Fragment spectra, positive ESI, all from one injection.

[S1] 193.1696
ions = [(137.107,100,"C8H13N2+ (loss of C4H8)"),(193.170,13,"C12H21N2+ precursor"),(138.111,11),(135.044,5),(107.051,4)]
-> The ion is C12H21N2+. RT 70 s.

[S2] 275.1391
ions = [(146.061,100,"C9H8NO+ (loss of C6H11NO2)"),(188.071,75,"C11H10NO2+ (loss of C4H9NO)"),(144.082,41,"C10H10N+ (loss of C5H9NO3)"),(98.050,18),(158.088,16),(189.072,13),(118.066,11,"C8H8N+ (loss of C7H11NO3)"),(130.067,10),(147.062,9),(239.050,9),(170.064,9),(99.091,9,"C5H11N2+ (loss of C10H8O3)"),(159.004,8),(142.066,8,"C10H8N+ (loss of C5H11NO3)")]
-> C15H19N2O3+; most likely C15H18N2O3 as [M+H]+. No structure assigned. RT 113 s.
Structure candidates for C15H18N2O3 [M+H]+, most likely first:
- 3-(1H-indol-3-yl)-2-(2-methylpropanamido)propanoic acid, CC(C)C(=O)NC(Cc1c[nH]c2ccccc12)C(=O)O: 0.17
- C4:0 N-Acyl Tryptophan, CCCC(=O)NC(Cc1c[nH]c2ccccc12)C(=O)O (in silico): 0.03
- not listed: 0.80

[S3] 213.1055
ions = [(152.094,100),(123.092,41,"C7H11N2+ (loss of C3H6OS)"),(151.087,37,"C8H11N2O+ (loss of C2H6S)"),(147.091,24,"C9H11N2+ (loss of CH6OS)"),(165.046,20),(122.085,15),(213.104,14,"C10H17N2OS+ precursor"),(137.072,12,"C7H9N2O+ (loss of C3H8S)"),(195.096,12,"C10H15N2S+ (loss of H2O)"),(137.108,9,"C8H13N2+ (loss of C2H4OS)"),(149.108,9,"C9H13N2+ (loss of CH4OS)"),(153.099,7),(148.097,7),(139.087,6,"C7H11N2O+ (loss of C3H6S)")]
-> C10H17N2OS+; most likely C10H16N2OS as [M+H]+. No structure assigned. Class: Diazines. RT 186 s.

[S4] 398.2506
ions = [(291.241,100),(398.251,52,"C19H37NNaO6+ precursor"),(334.285,37),(309.252,27),(396.284,24),(380.246,15),(277.226,14),(292.243,13),(146.061,13,"C9H8NO+"),(192.102,11,"C11H14NO2+"),(293.247,10),(335.289,10),(133.972,9),(161.065,8)]
-> C19H37NNaO6+; most likely C19H37NO6 as [M+Na]+. No structure assigned. This ion alone may not settle the call. RT 236 s.

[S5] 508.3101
ions = [(120.066,100,"C4H10NO3+"),(328.246,38),(102.056,26,"C4H8NO2+"),(310.234,16),(329.246,13,"C22H33O2+ (loss of C2H13NO8)"),(135.116,7,"C10H15+"),(95.087,6,"C7H11+"),(121.068,5),(121.098,5),(282.248,4),(209.190,4,"C14H25O+"),(109.107,4),(191.171,4),(103.064,4)]
-> C24H46NO10+; most likely C24H45NO10 as [M+H]+. No structure assigned. Class: Fatty Acyls. RT 242 s.

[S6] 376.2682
ions = [(106.051,100,"C3H8NO3+"),(322.240,26,"C19H32NO3+ (loss of 3 H2O)"),(235.207,15,"C16H27O+ (loss of C3H11NO5)"),(95.086,13,"C7H11+"),(175.150,11,"C13H19+"),(109.100,10,"C8H13+"),(123.117,10,"C9H15+"),(133.101,7,"C10H13+"),(323.234,7),(147.116,6,"C11H15+"),(340.246,6),(217.197,6,"C16H25+ (loss of C3H13NO6)"),(161.135,6),(121.100,6,"C9H13+")]
-> C19H38NO6+; most likely C19H37NO6 as [M+H]+. No structure assigned. RT 253 s.
Structure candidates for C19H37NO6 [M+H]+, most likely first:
- O=C(CCCCCCCC(O)CCCCCCCO)NC(CO)C(=O)O (in silico): 0.07
- O=C(CCCCCCCCC(O)CCCCCCO)NC(CO)C(=O)O (in silico): 0.07
- not listed: 0.86

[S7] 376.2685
ions = [(106.051,100,"C3H8NO3+"),(340.247,39,"C19H34NO4+ (loss of 2 H2O)"),(294.241,32),(95.086,32,"C7H11+"),(137.134,17,"C10H17+"),(135.118,15,"C10H15+"),(322.237,14,"C19H32NO3+ (loss of 3 H2O)"),(109.098,12),(123.118,11,"C9H15+"),(235.204,10,"C16H27O+ (loss of C3H11NO5)"),(207.213,9,"C15H27+ (loss of C4H11NO6)"),(119.086,9,"C9H11+"),(96.093,9),(295.242,9)]
-> C19H38NO6+; most likely C19H37NO6 as [M+H]+. No structure assigned. RT 257 s.
Structure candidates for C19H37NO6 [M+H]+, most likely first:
- O=C(CCCCCCCC(O)CCCCCCCO)NC(CO)C(=O)O (in silico): 0.07
- O=C(CCCCCCCCC(O)CCCCCCO)NC(CO)C(=O)O (in silico): 0.07
- not listed: 0.86

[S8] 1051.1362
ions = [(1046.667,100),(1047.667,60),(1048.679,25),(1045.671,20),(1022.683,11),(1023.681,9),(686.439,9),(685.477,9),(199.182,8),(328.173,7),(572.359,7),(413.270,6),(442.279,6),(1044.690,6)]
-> Unassigned. RT 459 s.

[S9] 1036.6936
ions = [(699.463,100),(455.284,81),(342.202,67),(1036.687,65,"C53H94N7O13+ precursor"),(227.176,63,"C12H23N2O2+"),(469.328,54),(582.407,53),(700.469,41),(338.231,40),(451.316,37),(356.241,34),(229.118,33),(586.383,28),(199.181,26,"C11H23N2O+")]
-> C53H94N7O13+; most likely C53H93N7O13 as [M+H]+. No structure assigned. Class: Peptidomimetics. RT 462 s.

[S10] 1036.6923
ions = [(699.465,100),(455.285,85),(227.175,74),(342.202,64),(1036.692,57,"C53H94N7O13+ precursor"),(582.410,46),(469.324,45),(338.229,39),(700.468,36),(451.314,34),(229.118,33,"C10H17N2O4+"),(356.242,31),(199.181,30),(245.184,27)]
-> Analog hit: Surfactin B | CC(C)CCCCCCCCC1CC(=O)NC(CCC(=O)O)C(=O)NC(CC(C)C)C(=O)NC(CC(C)C)C(=O)NC(C(C)C)C(=O)NC(CC(=O)O)C(=O)NC(CC(C)C)C(=O)NC(CC(C)C)C(=O)O1 | [M+H]+ | delta +14.0157 | +CH2. 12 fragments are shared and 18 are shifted. That gives C53H93N7O13 ([M+H]+). The scaffold is a hypothesis. RT 463 s.

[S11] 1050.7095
ions = [(699.469,100),(455.285,99),(342.203,89),(227.177,89,"C12H23N2O2+"),(483.342,65),(352.247,50),(229.117,48),(199.183,48),(1050.716,47,"C54H96N7O13+ precursor"),(465.333,46),(596.422,44),(370.261,44),(245.187,34,"C12H25N2O3+"),(586.379,33)]
-> C54H96N7O13+; most likely C54H95N7O13 as [M+H]+. No structure assigned. RT 475 s.

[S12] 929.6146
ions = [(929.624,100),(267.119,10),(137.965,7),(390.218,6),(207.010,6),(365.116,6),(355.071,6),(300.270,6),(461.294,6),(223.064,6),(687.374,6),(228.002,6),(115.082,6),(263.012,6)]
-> Unassigned. RT 577 s.

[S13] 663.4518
ions = [(495.264,100,"C30H40O4P+ (loss of C12H24)"),(551.326,46,"C34H48O4P+ (loss of C8H16)"),(439.201,45,"C26H32O4P+"),(496.263,29),(552.328,20),(607.393,18,"C38H56O4P+ (loss of C4H8)"),(440.206,14),(383.145,10,"C22H24O4P+"),(608.393,10),(663.453,6),(497.263,5)]
-> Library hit: Tris(2,4-di-tert-butylphenyl)phosphate; C42H63O4P; [M+H]+; c1(C(C)(C)C)ccc(OP(=O)(Oc2ccc(C(C)(C)C)cc2C(C)(C)C)Oc2ccc(C(C)(C)C)cc2C(C)(C)C)c(C(C)(C)C)c1. Belongs to Organic acids and derivatives > Organic phosphoric acids and derivatives. RT 614 s.

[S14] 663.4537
ions = [(495.263,100,"C30H40O4P+ (loss of C12H24)"),(551.324,43),(439.202,37,"C26H32O4P+"),(496.268,29),(552.330,19),(607.388,16,"C38H56O4P+ (loss of C4H8)"),(440.204,11),(383.138,10),(608.395,9),(497.270,7),(663.452,6),(609.392,3)]
-> Tris(2,4-di-tert-butylphenyl)phosphate, C42H63O4P, [M+H]+, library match (level 2). SMILES CC(C)(C)c1ccc(OP(=O)(Oc2ccc(C(C)(C)C)cc2C(C)(C)C)Oc2ccc(C(C)(C)C)cc2C(C)(C)C)c(C(C)(C)C)c1. Compound class: Organic acids and derivatives > Organic phosphoric acids and derivatives. RT 617 s.

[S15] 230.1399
ions = [(230.140,100,"C12H16N5+ precursor"),(124.087,34,"C6H10N3+ (loss of C6H6N2)"),(148.088,25,"C8H10N3+ (loss of C4H6N2)"),(149.084,18,"C7H9N4+ (loss of C5H7N)"),(107.062,13,"C6H7N2+ (loss of C6H9N3)"),(189.115,8,"C10H13N4+ (loss of C2H3N)"),(172.086,5),(125.092,4),(150.085,4),(108.065,4),(98.102,2),(190.121,2),(119.089,2),(202.133,2)]
-> The ion is C12H16N5+. Class: Diazines. RT 737 s.

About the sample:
Source: Bacillus subtilis
Mass spectrometer: maXis
Genotype: morphotype S
Strain: EA-CB0015
Dataset: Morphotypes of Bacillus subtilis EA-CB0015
